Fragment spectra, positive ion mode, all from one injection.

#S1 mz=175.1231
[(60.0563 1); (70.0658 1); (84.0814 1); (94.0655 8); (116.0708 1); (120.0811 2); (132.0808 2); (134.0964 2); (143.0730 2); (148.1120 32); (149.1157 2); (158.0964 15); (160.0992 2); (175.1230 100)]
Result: Ion formula C11H15N2+; adduct and structure open. Confidence 0.97. Retention time: 0.6 min.
Fragment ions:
- 175.1230: C11H15N2+ (precursor)
- 158.0964: C11H12N+ loss of NH3
- 148.1120: C10H14N+ loss of HCN
- 134.0964: C9H12N+ loss of C2H3N
- 132.0808: C9H10N+ loss of C2H5N
- 120.0811: C8H10N+ loss of C3H5N
- 94.0655: C6H8N+ loss of C5H7N

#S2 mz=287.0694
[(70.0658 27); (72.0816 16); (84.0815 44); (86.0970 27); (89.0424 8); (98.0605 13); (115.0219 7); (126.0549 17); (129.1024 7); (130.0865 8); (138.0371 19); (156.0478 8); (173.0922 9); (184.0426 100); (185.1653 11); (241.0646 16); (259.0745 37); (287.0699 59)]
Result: Ion formula C11H15N2O5S+; adduct and structure open. Confidence 0.99. Retention time: 0.6 min.
Fragment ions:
- 287.0699: C11H15N2O5S+ (precursor)
- 259.0745: C10H15N2O4S+ loss of CO
- 241.0646: C10H13N2O3S+ loss of CH2O2
- 184.0426: C8H10NO2S+ loss of C3H5NO3
- 173.0922: C7H13N2O3+ loss of C4H2O2S
- 156.0478: C7H10NOS+ loss of C4H5NO4
- 138.0371: C7H8NS+ loss of C4H7NO5
- 130.0865: C6H12NO2+ loss of C5H3NO3S
- 126.0549: C6H8NO2+ loss of C5H7NO3S
- 115.0219: C5H7OS+ loss of C6H8N2O4
- 98.0605: C5H8NO+ loss of C6H7NO4S
- 89.0424: C4H9S+ loss of C7H6N2O5
- 86.0970: C5H12N+
- 84.0815: C5H10N+
- 72.0816: C4H10N+
- 70.0658: C4H8N+

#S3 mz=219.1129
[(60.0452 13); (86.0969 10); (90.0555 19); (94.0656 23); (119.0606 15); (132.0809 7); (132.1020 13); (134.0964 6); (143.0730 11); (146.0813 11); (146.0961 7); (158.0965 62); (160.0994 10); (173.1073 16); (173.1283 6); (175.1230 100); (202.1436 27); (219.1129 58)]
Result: C12H15N2O2+; most likely C12H14N2O2 as [M+H]+. No structure assigned. Confidence 0.77. Retention time: 0.6 min.
Fragment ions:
- 219.1129: C12H15N2O2+ (precursor)
- 175.1230: C11H15N2+ loss of CO2
- 173.1073: C11H13N2+ loss of CH2O2
- 158.0965: C11H12N+ loss of CH3NO2
- 146.0961: C10H12N+ loss of C2H3NO2
- 143.0730: C10H9N+•
- 134.0964: C9H12N+ loss of C3H3NO2
- 132.0809: C9H10N+ loss of C3H5NO2
- 119.0606: C7H7N2+ loss of C5H8O2
- 94.0656: C6H8N+ loss of C6H7NO2
- 90.0555: C3H8NO2+ loss of C9H7N
- 60.0452: C2H6NO+ loss of C10H9NO

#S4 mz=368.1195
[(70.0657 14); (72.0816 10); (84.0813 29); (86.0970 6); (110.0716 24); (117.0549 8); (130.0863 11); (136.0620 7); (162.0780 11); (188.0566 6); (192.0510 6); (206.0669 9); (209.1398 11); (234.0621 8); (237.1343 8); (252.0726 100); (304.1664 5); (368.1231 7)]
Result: C14H18N5O7+; most likely C14H17N5O7 as [M+H]+. No structure assigned. Confidence 0.96. Retention time: 0.6 min.
Structure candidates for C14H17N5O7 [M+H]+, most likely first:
- O=C(O)CC(Nc1ncnc2c1ncn2C1CC(O)C(CO)O1)C(=O)O (in silico), p=22%
- other, p=78%
Fragment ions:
- 368.1231: C14H18N5O7+ (precursor)
- 252.0726: C9H10N5O4+ loss of C5H8O3
- 237.1343: C11H17N4O2+ loss of C3HNO5
- 234.0621: C9H8N5O3+ loss of C5H10O4
- 206.0669: C8H8N5O2+ loss of C6H10O5
- 188.0566: C8H6N5O+ loss of C6H12O6
- 162.0780: C7H8N5+
- 136.0620: C5H6N5+
- 130.0863: C6H12NO2+
- 117.0549: C5H9O3+
- 110.0716: C5H8N3+
- 86.0970: C5H12N+
- 84.0813: C5H10N+
- 72.0816: C4H10N+
- 70.0657: C4H8N+

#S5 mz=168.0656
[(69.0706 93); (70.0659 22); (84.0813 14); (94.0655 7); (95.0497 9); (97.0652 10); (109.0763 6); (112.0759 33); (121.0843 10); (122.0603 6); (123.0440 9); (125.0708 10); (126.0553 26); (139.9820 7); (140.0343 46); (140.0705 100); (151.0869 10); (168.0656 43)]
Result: Ion formula C8H10NO3+; adduct and structure open. Confidence 0.99. Retention time: 0.7 min.
Fragment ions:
- 168.0656: C8H10NO3+ (precursor)
- 140.0705: C7H10NO2+ loss of CO
- 140.0343: C6H6NO3+ loss of C2H4
- 126.0553: C6H8NO2+ loss of C2H2O
- 123.0440: C7H7O2+ loss of CH3NO
- 122.0603: C7H8NO+ loss of CH2O2
- 112.0759: C6H10NO+ loss of C2O2
- 97.0652: C6H9O+ loss of C2HNO2
- 95.0497: C6H7O+ loss of C2H3NO2
- 94.0655: C6H8N+ loss of C2H2O3
- 84.0813: C5H10N+ loss of C3O3
- 70.0659: C4H8N+ loss of C4H2O3
- 69.0706: C5H9+ loss of C3HNO3

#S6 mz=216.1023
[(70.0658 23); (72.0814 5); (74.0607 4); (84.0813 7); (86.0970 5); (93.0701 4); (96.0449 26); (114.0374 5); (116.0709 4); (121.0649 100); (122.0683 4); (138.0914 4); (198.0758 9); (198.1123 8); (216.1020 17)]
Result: Ion formula C13H14NO2+; adduct and structure open. Confidence 1.00. Retention time: 0.7 min.
Fragment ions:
- 216.1020: C13H14NO2+ (precursor)
- 121.0649: C8H9O+ loss of C5H5NO
- 116.0709: C5H10NO2+ loss of C8H4
- 96.0449: C5H6NO+ loss of C8H8O
- 84.0813: C5H10N+ loss of C8H4O2
- 70.0658: C4H8N+ loss of C9H6O2

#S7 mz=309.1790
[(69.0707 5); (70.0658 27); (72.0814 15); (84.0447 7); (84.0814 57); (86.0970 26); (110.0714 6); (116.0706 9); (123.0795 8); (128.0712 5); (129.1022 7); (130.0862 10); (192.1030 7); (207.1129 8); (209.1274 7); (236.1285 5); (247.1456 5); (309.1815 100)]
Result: Ion formula C16H25N2O4+; adduct and structure open. Confidence 0.98. Retention time: 0.7 min.
Fragment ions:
- 309.1815: C16H25N2O4+ (precursor)
- 236.1285: C13H18NO3+ loss of C3H7NO
- 207.1129: C11H15N2O2+ loss of C5H10O2
- 192.1030: C11H14NO2+ loss of C5H11NO2
- 130.0862: C6H12NO2+ loss of C10H13NO2
- 129.1022: C6H13N2O+ loss of C10H12O3
- 128.0712: C6H10NO2+ loss of C10H15NO2
- 116.0706: C5H10NO2+ loss of C11H15NO2
- 86.0970: C5H12N+
- 84.0814: C5H10N+
- 84.0447: C4H6NO+
- 72.0814: C4H10N+
- 70.0658: C4H8N+
- 69.0707: C5H9+

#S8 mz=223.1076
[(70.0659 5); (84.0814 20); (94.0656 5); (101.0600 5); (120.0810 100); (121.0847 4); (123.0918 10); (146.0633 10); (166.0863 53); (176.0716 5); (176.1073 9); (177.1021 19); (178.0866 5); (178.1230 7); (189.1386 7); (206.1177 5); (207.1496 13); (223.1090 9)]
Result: Formula C11H14N2O3, ion [M+H]+. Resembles Glycyl-L-phenylalanine (c1ccccc1CC(NC(=O)CN)C(=O)O) but not peak for peak; possibly an isomer. Retention time: 0.8 min.
Fragment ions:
- 223.1090: C11H15N2O3+ (precursor)
- 178.0866: C10H12NO2+ loss of CH3NO
- 177.1021: C10H13N2O+ loss of CH2O2
- 176.0716: C10H10NO2+ loss of CH5NO
- 166.0863: C9H12NO2+ loss of C2H3NO
- 120.0810: C8H10N+ loss of C3H5NO3
- 101.0600: C5H9O2+ loss of C6H6N2O
- 84.0814: C5H10N+ loss of C6H5NO3
- 70.0659: C4H8N+ loss of C7H7NO3

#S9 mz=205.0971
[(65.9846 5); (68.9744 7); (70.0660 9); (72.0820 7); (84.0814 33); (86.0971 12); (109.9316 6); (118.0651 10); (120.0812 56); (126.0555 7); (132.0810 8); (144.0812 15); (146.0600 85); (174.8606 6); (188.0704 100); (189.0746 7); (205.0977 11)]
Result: [M+H]+ of C11H12N2O2: Tryptophan, NC(Cc1c[nH]c2ccccc12)C(=O)O. Confidence 0.90. Retention time: 0.8 min.
Structure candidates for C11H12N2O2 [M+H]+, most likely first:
- Tryptophan, NC(Cc1c[nH]c2ccccc12)C(=O)O, p=90%
- other, p=10%
Fragment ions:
- 205.0977: C11H13N2O2+ (precursor)
- 188.0704: C11H10NO2+ loss of NH3
- 146.0600: C9H8NO+ loss of C2H5NO
- 144.0812: C10H10N+ loss of CH3NO2
- 132.0810: C9H10N+ from *Cc1c[nH]c2ccccc12
- 126.0555: C6H8NO2+ loss of C5H5N
- 120.0812: C8H10N+ loss of C3H3NO2
- 118.0651: C8H8N+ from *c1c[nH]c2ccccc12
- 84.0814: C5H10N+ loss of C6H3NO2
- 70.0660: C4H8N+ loss of C7H5NO2

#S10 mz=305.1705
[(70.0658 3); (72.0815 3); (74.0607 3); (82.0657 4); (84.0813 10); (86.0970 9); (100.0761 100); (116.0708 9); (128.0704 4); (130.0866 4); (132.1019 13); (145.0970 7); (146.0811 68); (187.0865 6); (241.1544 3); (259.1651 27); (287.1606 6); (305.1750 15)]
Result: C13H25N2O6+; most likely C13H24N2O6 as [M+H]+. No structure assigned. Confidence 0.99. Retention time: 0.9 min.
Structure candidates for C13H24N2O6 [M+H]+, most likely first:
- CCC(C)C(NC(=O)C(NC(C)C(=O)O)C(C)O)C(=O)O (in silico), p=5%
- CCC(C)C(NC(=O)C(C)NC(C(=O)O)C(C)O)C(=O)O (in silico), p=5%
- other, p=90%
Fragment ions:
- 287.1606: C13H23N2O5+ loss of H2O
- 259.1651: C12H23N2O4+ loss of CH2O2
- 187.0865: C11H11N2O+ loss of C2H14O5
- 146.0811: C6H12NO3+ loss of C7H13NO3
- 145.0970: C6H13N2O2+ loss of C7H12O4
- 132.1019: C6H14NO2+ loss of C7H11NO4
- 130.0866: C6H12NO2+ loss of C7H13NO4
- 128.0704: C6H10NO2+ loss of C7H15NO4
- 116.0708: C5H10NO2+ loss of C8H15NO4
- 100.0761: C5H10NO+
- 86.0970: C5H12N+
- 84.0813: C5H10N+
- 82.0657: C5H8N+

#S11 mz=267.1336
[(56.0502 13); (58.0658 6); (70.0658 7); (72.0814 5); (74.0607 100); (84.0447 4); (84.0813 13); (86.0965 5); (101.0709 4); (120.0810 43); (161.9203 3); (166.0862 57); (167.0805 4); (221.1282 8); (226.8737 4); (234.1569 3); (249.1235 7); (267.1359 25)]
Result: H-Thr-Phe-OH, C13H18N2O4, [M+H]+, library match (level 2). SMILES CC(O)C(N)C(=O)NC(Cc1ccccc1)C(=O)O. Retention time: 1.0 min.
Fragment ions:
- 267.1359: C13H19N2O4+ (precursor)
- 249.1235: C13H17N2O3+ loss of H2O
- 221.1282: C12H17N2O2+ loss of CH2O2
- 166.0862: C9H12NO2+ from *NC(Cc1ccccc1)C(=O)O
- 120.0810: C8H10N+ phenylalanine immonium
- 101.0709: C4H9N2O+ loss of C9H10O3
- 86.0965: C5H12N+ loss of C8H7NO4
- 84.0813: C5H10N+ loss of C8H9NO4
- 84.0447: C4H6NO+ loss of C9H13NO3
- 74.0607: C3H8NO+ loss of C10H11NO3
- 72.0814: C4H10N+ loss of C9H9NO4
- 70.0658: C4H8N+ loss of C9H11NO4
- 58.0658: C3H8N+
- 56.0502: C3H6N+

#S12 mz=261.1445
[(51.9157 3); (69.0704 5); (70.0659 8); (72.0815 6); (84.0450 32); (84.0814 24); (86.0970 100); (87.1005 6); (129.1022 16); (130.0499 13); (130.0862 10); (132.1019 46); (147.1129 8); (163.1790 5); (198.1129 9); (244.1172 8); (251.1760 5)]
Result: Tentative: gamma-Glutamylleucine (C11H20N2O5, [M+H]+), CC(C)CC(NC(=O)CCC(N)C(=O)O)C(=O)O, or a close isomer. Retention time: 1.0 min.
Fragment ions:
- 244.1172: C11H18NO5+ loss of NH3
- 198.1129: C10H16NO3+ loss of CH5NO2
- 132.1019: C6H14NO2+ loss of C5H7NO3
- 130.0499: C5H8NO3+ loss of C6H13NO2
- 86.0970: C5H12N+ loss of C6H9NO5
- 84.0450: C4H6NO+ loss of C7H15NO4

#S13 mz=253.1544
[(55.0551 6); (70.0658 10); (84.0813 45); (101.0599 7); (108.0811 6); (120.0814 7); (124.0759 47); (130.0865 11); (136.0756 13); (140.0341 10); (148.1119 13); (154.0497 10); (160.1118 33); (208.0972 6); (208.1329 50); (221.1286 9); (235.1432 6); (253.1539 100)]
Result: Tentative composition C13H21N2O3+. Confidence 0.57. Retention time: 1.1 min.
Fragment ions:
- 253.1539: C13H21N2O3+ (precursor)
- 221.1286: C12H17N2O2+ loss of CH4O
- 208.1329: C12H18NO2+ loss of CH3NO
- 208.0972: C11H14NO3+ loss of C2H7N
- 160.1118: C11H14N+ loss of C2H7NO3
- 154.0497: C7H8NO3+ loss of C6H13N
- 148.1119: C10H14N+ loss of C3H7NO3
- 140.0341: C6H6NO3+ loss of C7H15N
- 136.0756: C8H10NO+ loss of C5H11NO2
- 130.0865: C6H12NO2+ loss of C7H9NO
- 124.0759: C7H10NO+ loss of C6H11NO2
- 120.0814: C8H10N+ loss of C5H11NO3
- 108.0811: C7H10N+ loss of C6H11NO3
- 101.0599: C5H9O2+ loss of C8H12N2O
- 84.0813: C5H10N+ loss of C8H11NO3
- 70.0658: C4H8N+ loss of C9H13NO3
- 55.0551: C4H7+ loss of C9H14N2O3

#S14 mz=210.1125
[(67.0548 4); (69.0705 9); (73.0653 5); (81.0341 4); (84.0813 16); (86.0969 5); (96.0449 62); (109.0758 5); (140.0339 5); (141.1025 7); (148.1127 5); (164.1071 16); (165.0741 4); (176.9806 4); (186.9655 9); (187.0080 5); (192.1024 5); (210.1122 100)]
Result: Ion formula C11H16NO3+; adduct and structure open. Confidence 0.94. Retention time: 1.1 min.
Structure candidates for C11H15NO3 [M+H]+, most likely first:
- CCC(C)C(C(=O)O)n1ccccc1=O (in silico), p=15%
- 2-(2-formylpyrrol-1-yl)-3-methylpentanoic acid, CCC(C)C(C(=O)O)n1cccc1C=O, p=5%
- other, p=80%
Fragment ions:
- 210.1122: C11H16NO3+ (precursor)
- 192.1024: C11H14NO2+ loss of H2O
- 164.1071: C10H14NO+ loss of CH2O2
- 148.1127: C10H14N+ loss of CH2O3
- 140.0339: C6H6NO3+ loss of C5H10
- 96.0449: C5H6NO+ loss of C6H10O2
- 86.0969: C5H12N+ loss of C6H4O3
- 84.0813: C5H10N+ loss of C6H6O3
- 81.0341: C5H5O+ loss of C6H11NO2
- 73.0653: C4H9O+ loss of C7H7NO2
- 69.0705: C5H9+ loss of C6H7NO3
- 67.0548: C5H7+ loss of C6H9NO3

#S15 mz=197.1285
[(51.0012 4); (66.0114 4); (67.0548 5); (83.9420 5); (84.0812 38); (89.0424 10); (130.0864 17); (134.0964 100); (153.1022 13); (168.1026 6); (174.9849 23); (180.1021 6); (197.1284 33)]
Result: Ion formula C10H17N2O2+; adduct and structure open. Confidence 1.00. Retention time: 1.2 min.
Fragment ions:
- 197.1284: C10H17N2O2+ (precursor)
- 180.1021: C10H14NO2+ loss of NH3
- 168.1026: C9H14NO2+ loss of CH3N
- 153.1022: C8H13N2O+ loss of C2H4O
- 134.0964: C9H12N+ loss of CH5NO2
- 130.0864: C6H12NO2+ loss of C4H5N
- 84.0812: C5H10N+ loss of C5H7NO2
- 67.0548: C5H7+ loss of C5H10N2O2

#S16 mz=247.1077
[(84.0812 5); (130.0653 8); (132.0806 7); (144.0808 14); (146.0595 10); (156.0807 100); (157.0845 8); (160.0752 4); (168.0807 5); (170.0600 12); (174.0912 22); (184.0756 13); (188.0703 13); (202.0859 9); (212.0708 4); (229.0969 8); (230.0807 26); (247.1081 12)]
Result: C13H15N2O3+; most likely C13H14N2O3 as [M+H]+. No structure assigned. Confidence 0.95. Retention time: 1.3 min.
Structure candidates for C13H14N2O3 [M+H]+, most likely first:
- O=C(O)C1Cc2c([nH]c3ccccc23)C(CO)N1, p=43%
- 2-amino-5-(1H-indol-3-yl)-4-oxopentanoic acid, NC(CC(=O)Cc1c[nH]c2ccccc12)C(=O)O, p=4%
- other, p=53%
Fragment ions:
- 247.1081: C13H15N2O3+ (precursor)
- 230.0807: C13H12NO3+ loss of NH3
- 229.0969: C13H13N2O2+ loss of H2O
- 212.0708: C13H10NO2+ loss of H2O + NH3
- 202.0859: C12H12NO2+ loss of CH3NO
- 188.0703: C11H10NO2+ loss of C2H5NO
- 184.0756: C12H10NO+ loss of CH5NO2
- 174.0912: C11H12NO+ loss of C2H3NO2
- 170.0600: C11H8NO+ loss of C2H7NO2
- 168.0807: C12H10N+ loss of CH5NO3
- 156.0807: C11H10N+ loss of C2H5NO3
- 146.0595: C9H8NO+ loss of C4H7NO2
- 144.0808: C10H10N+ loss of C3H5NO3
- 132.0806: C9H10N+ loss of C4H5NO3
- 130.0653: C9H8N+ loss of C4H7NO3
- 84.0812: C5H10N+ loss of C8H5NO3

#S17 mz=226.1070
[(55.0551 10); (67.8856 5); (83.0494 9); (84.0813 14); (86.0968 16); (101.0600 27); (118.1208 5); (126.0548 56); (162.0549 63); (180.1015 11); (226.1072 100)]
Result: C11H16NO4+; most likely C11H15NO4 as [M+H]+. No structure assigned. Confidence 0.78. Retention time: 1.6 min.
Fragment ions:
- 226.1072: C11H16NO4+ (precursor)
- 180.1015: C10H14NO2+ loss of CH2O2
- 162.0549: C9H8NO2+ loss of C2H8O2
- 126.0548: C6H8NO2+ loss of C5H8O2
- 101.0600: C5H9O2+ loss of C6H7NO2
- 86.0968: C5H12N+ loss of C6H4O4
- 84.0813: C5H10N+ loss of C6H6O4
- 83.0494: C5H7O+ loss of C6H9NO3
- 55.0551: C4H7+ loss of C7H9NO4

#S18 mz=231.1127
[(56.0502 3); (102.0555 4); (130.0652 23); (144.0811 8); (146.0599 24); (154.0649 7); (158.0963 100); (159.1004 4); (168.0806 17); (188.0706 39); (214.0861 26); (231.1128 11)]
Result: Neutral formula C13H14N2O2 ([M+H]+); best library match Tetrahydroharman-3-carboxylic acid, SMILES CC1NC(C(=O)O)Cc2c1[nH]c1ccccc21. Retention time: 1.8 min.
Fragment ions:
- 231.1128: C13H15N2O2+ (precursor)
- 214.0861: C13H12NO2+ loss of NH3
- 188.0706: C11H10NO2+ loss of C2H5N
- 168.0806: C12H10N+ loss of CH5NO2
- 158.0963: C11H12N+ loss of C2H3NO2
- 154.0649: C11H8N+ loss of C2H7NO2
- 146.0599: C9H8NO+ loss of C4H7NO
- 144.0811: C10H10N+ loss of C3H5NO2
- 130.0652: C9H8N+ indolylmethyl (quinolinium)
- 102.0555: C4H8NO2+ loss of C9H7N
- 56.0502: C3H6N+ loss of C10H9NO2

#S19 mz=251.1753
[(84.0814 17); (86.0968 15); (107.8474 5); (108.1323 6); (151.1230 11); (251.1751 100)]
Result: Ion formula C14H23N2O2+; adduct and structure open. Confidence 0.90. Retention time: 1.8 min.
Fragment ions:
- 251.1751: C14H23N2O2+ (precursor)
- 151.1230: C9H15N2+ loss of C5H8O2
- 86.0968: C5H12N+ loss of C9H11NO2
- 84.0814: C5H10N+ loss of C9H13NO2

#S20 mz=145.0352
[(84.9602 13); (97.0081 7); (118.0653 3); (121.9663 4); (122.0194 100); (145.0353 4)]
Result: No annotation. Retention time: 1.9 min.

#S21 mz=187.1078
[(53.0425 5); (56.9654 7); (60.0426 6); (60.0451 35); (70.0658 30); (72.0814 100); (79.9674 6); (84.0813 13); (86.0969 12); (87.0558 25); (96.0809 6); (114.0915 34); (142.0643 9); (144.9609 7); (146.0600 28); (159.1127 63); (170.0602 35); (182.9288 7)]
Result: Ion formula C8H15N2O3+; adduct and structure open. Confidence 0.98. Retention time: 2.0 min.
Structure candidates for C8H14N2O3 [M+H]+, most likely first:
- 3-(hydroxymethyl)-6-propan-2-ylpiperazine-2,5-dione, CC(C)C1NC(=O)C(CO)NC1=O, p=26%
- other, p=74%
Fragment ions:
- 159.1127: C7H15N2O2+ loss of CO
- 114.0915: C6H12NO+ loss of C2H3NO2
- 96.0809: C6H10N+ loss of C2H5NO3
- 87.0558: C3H7N2O+ loss of C5H8O2
- 86.0969: C5H12N+ loss of C3H3NO3
- 84.0813: C5H10N+ loss of C3H5NO3
- 72.0814: C4H10N+ loss of C4H5NO3
- 70.0658: C4H8N+ loss of C4H7NO3
- 60.0451: C2H6NO+ loss of C6H9NO2

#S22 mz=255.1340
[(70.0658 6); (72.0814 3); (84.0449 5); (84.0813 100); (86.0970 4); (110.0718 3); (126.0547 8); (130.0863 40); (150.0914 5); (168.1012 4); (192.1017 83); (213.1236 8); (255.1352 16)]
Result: C12H19N2O4+; most likely C12H18N2O4 as [M+H]+. No structure assigned. Confidence 0.97. Retention time: 2.0 min.
Structure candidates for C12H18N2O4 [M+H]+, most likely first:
- Pyridosine, Cc1cc(=O)c(O)cn1CCCCC(N)C(=O)O, p=27%
- 6-(2-acetyl-3-hydroxypyrrol-1-yl)-2-aminohexanoic acid, CC(=O)c1c(O)ccn1CCCCC(N)C(=O)O, p=3%
- other, p=70%
Fragment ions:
- 255.1352: C12H19N2O4+ (precursor)
- 213.1236: C10H17N2O3+ loss of C2H2O
- 192.1017: C11H14NO2+ loss of CH5NO2
- 168.1012: C9H14NO2+ loss of C3H5NO2
- 150.0914: C9H12NO+ loss of C3H7NO3
- 130.0863: C6H12NO2+ loss of C6H7NO2
- 126.0547: C6H8NO2+ loss of C6H11NO2
- 86.0970: C5H12N+ loss of C7H7NO4
- 84.0813: C5H10N+ loss of C7H9NO4
- 84.0449: C4H6NO+ loss of C8H13NO3
- 70.0658: C4H8N+ loss of C8H11NO4

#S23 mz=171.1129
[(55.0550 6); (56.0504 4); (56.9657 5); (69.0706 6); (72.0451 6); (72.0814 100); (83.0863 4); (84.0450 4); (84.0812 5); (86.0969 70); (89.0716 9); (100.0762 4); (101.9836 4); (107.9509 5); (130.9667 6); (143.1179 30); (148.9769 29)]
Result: Ion formula C8H15N2O2+; adduct and structure open. Confidence 1.00. Retention time: 2.0 min.
Fragment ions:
- 143.1179: C7H15N2O+ loss of CO
- 100.0762: C5H10NO+ loss of C3H5NO
- 89.0716: C3H9N2O+ loss of C5H6O
- 86.0969: C5H12N+ loss of C3H3NO2
- 84.0812: C5H10N+ loss of C3H5NO2
- 72.0814: C4H10N+ loss of C4H5NO2
- 72.0451: C3H6NO+ loss of C5H9NO
- 69.0706: C5H9+ loss of C3H6N2O2
- 55.0550: C4H7+ loss of C4H8N2O2

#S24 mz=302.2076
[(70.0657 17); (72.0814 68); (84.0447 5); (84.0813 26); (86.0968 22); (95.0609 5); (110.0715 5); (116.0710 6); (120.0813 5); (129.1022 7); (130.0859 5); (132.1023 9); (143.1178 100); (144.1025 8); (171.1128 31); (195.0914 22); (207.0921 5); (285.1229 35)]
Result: C14H28N3O4+; most likely C14H27N3O4 as [M+H]+. No structure assigned. Confidence 0.95. Retention time: 2.1 min.
Structure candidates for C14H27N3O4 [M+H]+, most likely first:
- Ala-Val-Ile, CCC(C)C(NC(=O)C(NC(=O)C(C)N)C(C)C)C(=O)O, p=17%
- Ala-Val-Leu, CC(C)CC(NC(=O)C(NC(=O)C(C)N)C(C)C)C(=O)O, p=12%
- other, p=71%
Fragment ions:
- 171.1128: C8H15N2O2+ loss of C6H13NO2
- 144.1025: C7H14NO2+ loss of C7H14N2O2
- 143.1178: C7H15N2O+ loss of C7H13NO3
- 132.1023: C6H14NO2+ loss of C8H14N2O2
- 130.0859: C6H12NO2+ loss of C8H16N2O2
- 129.1022: C6H13N2O+ loss of C8H15NO3
- 120.0813: C8H10N+ loss of C6H18N2O4
- 116.0710: C5H10NO2+ loss of C9H18N2O2
- 110.0715: C5H8N3+ loss of C9H20O4
- 95.0609: C5H7N2+
- 86.0968: C5H12N+
- 84.0813: C5H10N+
- 84.0447: C4H6NO+
- 72.0814: C4H10N+
- 70.0657: C4H8N+

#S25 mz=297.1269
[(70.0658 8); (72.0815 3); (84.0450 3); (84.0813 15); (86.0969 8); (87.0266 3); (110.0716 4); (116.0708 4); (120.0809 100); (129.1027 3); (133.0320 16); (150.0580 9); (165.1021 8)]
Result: Formula C14H20N2O3S, ion [M+H]+. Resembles H-Phe-Met-OH (CSCCC(NC(=O)C(N)Cc1ccccc1)C(=O)O) but not peak for peak; possibly an isomer. Retention time: 2.1 min.
Fragment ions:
- 150.0580: C5H12NO2S+ loss of C9H9NO
- 133.0320: C5H9O2S+ loss of C9H12N2O
- 120.0809: C8H10N+ loss of C6H11NO3S
- 86.0969: C5H12N+
- 84.0813: C5H10N+
- 72.0815: C4H10N+
- 70.0658: C4H8N+

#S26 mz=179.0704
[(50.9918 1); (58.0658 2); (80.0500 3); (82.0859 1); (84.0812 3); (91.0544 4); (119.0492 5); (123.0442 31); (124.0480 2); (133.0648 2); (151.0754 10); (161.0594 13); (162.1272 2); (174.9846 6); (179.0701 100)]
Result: C10H11O3+; most likely C10H10O3 as [M+H]+. No structure assigned. Confidence 0.91. Retention time: 2.1 min.
Structure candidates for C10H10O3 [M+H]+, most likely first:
- 5,6-dihydroxy-2-methyl-2,3-dihydroinden-1-one, CC1Cc2cc(O)c(O)cc2C1=O, p=17%
- 3-(3,4-dihydroxyphenyl)-2-methylprop-2-enal, CC(C=O)=Cc1ccc(O)c(O)c1, p=4%
- 6,7-dihydroxy-3,4-dihydro-2H-naphthalen-1-one, O=C1CCCc2cc(O)c(O)cc21, p=3%
- other, p=76%
Fragment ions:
- 179.0701: C10H11O3+ (precursor)
- 161.0594: C10H9O2+ loss of H2O
- 151.0754: C9H11O2+ loss of CO
- 133.0648: C9H9O+ loss of CH2O2
- 123.0442: C7H7O2+ loss of C3H4O
- 119.0492: C8H7O+ loss of C2H4O2
- 91.0544: C7H7+ loss of C3H4O3

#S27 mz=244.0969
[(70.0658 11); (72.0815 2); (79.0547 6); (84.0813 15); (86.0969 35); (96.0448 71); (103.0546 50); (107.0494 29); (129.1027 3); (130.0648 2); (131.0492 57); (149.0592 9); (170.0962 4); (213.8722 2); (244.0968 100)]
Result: Ion formula C14H14NO3+; adduct and structure open. Confidence 0.94. Retention time: 2.1 min.
Structure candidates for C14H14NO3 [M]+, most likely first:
- 2-(3-hydroxypyridin-1-ium-1-yl)-3-phenylpropanoate, O=C(O)C(Cc1ccccc1)[n+]1cccc(O)c1, p=30%
- other, p=70%
Fragment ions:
- 244.0968: C14H14NO3+ (precursor)
- 170.0962: C12H12N+ loss of C2H2O3
- 149.0592: C9H9O2+ loss of C5H5NO
- 131.0492: C9H7O+ loss of C5H7NO2
- 107.0494: C7H7O+ loss of C7H7NO2
- 103.0546: C8H7+ loss of C6H7NO3
- 96.0448: C5H6NO+ loss of C9H8O2
- 79.0547: C6H7+ loss of C8H7NO3
- 70.0658: C4H8N+ loss of C10H6O3

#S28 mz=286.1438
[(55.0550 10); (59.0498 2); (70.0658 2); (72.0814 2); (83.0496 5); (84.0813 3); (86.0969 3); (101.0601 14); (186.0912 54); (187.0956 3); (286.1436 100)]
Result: Ion formula C17H20NO3+; adduct and structure open. Confidence 1.00. Retention time: 2.1 min.
Fragment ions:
- 286.1436: C17H20NO3+ (precursor)
- 186.0912: C12H12NO+ loss of C5H8O2
- 101.0601: C5H9O2+ loss of C12H11NO
- 86.0969: C5H12N+
- 84.0813: C5H10N+
- 83.0496: C5H7O+
- 55.0550: C4H7+

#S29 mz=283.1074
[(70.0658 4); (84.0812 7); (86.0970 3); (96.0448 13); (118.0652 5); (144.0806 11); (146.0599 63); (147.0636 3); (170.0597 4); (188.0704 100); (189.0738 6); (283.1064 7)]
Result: Ion formula C16H15N2O3+; adduct and structure open. Confidence 0.94. Retention time: 2.2 min.
Structure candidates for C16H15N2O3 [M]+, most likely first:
- O=C(O)C(Cc1c[nH]c2ccccc12)[n+]1cccc(O)c1 (in silico), p=23%
- other, p=77%
Fragment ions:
- 283.1064: C16H15N2O3+ (precursor)
- 188.0704: C11H10NO2+ loss of C5H5NO
- 146.0599: C9H8NO+ loss of C7H7NO2
- 144.0806: C10H10N+ loss of C6H5NO3
- 118.0652: C8H8N+ loss of C8H7NO3
- 96.0448: C5H6NO+ loss of C11H9NO2
- 70.0658: C4H8N+

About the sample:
Species: Rattus norvegicus
Mass spectrometer: Q Exactive
Sample metadata: strain: Sprague Dawley; time: time point 1; material: feces; extract: methanol-water methanol-water (1:1); treatment: prebiotic diet (GOS and polydextrose); latitude and longitude as deposited: 42.06 N, 87.67 W; method: C18 reverse phase, positive mode, Q Exactive
Title: ONR Primary - Stool and Plasma
